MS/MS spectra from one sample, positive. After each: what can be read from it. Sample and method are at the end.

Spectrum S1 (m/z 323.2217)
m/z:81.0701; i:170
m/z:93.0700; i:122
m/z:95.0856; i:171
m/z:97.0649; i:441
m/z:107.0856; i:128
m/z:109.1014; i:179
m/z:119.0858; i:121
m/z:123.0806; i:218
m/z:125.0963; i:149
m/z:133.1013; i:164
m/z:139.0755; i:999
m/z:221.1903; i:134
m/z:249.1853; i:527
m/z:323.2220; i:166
Fragments: 249.1853 C16H25O2+, 139.0755 C8H11O2+, 97.0649 C6H9O+. Ion formula C19H31O4+; adduct and structure open. Observed at 9.2 min.

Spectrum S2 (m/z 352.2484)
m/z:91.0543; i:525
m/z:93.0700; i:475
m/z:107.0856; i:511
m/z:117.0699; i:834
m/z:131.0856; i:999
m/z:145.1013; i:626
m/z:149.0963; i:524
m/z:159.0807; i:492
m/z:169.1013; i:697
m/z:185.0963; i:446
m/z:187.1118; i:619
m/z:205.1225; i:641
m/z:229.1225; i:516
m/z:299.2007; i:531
Fragment formulas: 205.1225 C13H17O2+, 187.1118 C13H15O+, 169.1013 C13H13+, 145.1013 C11H13+, 131.0856 C10H11+, 117.0699 C9H9+. Ion C20H34NO4+, likely [M+NH4]+ of C20H30O4; structure open. Observed at 9.3 min.

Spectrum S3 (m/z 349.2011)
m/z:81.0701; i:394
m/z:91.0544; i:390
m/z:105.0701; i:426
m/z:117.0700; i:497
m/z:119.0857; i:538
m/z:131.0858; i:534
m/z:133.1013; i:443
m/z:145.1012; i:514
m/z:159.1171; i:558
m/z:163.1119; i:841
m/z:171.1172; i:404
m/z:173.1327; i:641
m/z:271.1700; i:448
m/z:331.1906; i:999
Peaks explained: 331.1906 C20H27O4+, 173.1327 C13H17+, 163.1119 C11H15O+, 159.1171 C12H15+. Ion C20H29O5+, likely [M+H]+ of C20H28O5; structure open. Observed at 9.3 min.

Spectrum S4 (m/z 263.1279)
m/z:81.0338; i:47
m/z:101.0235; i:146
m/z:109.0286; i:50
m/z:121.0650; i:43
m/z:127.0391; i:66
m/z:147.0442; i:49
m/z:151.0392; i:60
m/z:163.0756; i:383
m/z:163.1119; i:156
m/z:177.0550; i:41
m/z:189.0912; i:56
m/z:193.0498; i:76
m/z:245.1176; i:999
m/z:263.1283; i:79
Main product ions: 245.1176 C15H17O3+, 193.0498 C10H9O4+, 163.1119 C11H15O+, 163.0756 C10H11O2+, 127.0391 C6H7O3+, 101.0235 C4H5O3+. Ion formula C15H19O4+; adduct and structure open. Observed at 9.3 min.

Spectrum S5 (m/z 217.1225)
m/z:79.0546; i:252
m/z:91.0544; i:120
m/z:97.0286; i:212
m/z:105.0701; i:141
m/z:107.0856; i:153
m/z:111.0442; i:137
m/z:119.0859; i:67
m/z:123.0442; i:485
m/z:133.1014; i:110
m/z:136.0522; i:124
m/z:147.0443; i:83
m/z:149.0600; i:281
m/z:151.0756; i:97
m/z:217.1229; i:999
Main product ions: 149.0600 C9H9O2+, 123.0442 C7H7O2+, 97.0286 C5H5O2+, 79.0546 C6H7+. Ion formula C14H17O2+; adduct and structure open. Observed at 9.3 min.

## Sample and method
Source given for the study: Ocean Environmental Samples
Mass spectrometer: Q Exactive
Study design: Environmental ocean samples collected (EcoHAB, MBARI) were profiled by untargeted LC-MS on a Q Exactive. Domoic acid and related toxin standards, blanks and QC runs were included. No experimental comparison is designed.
Method: Q Exactive
Data set: 220420 EcoHABMBARI0421 EnvMetabOrbi
Accession: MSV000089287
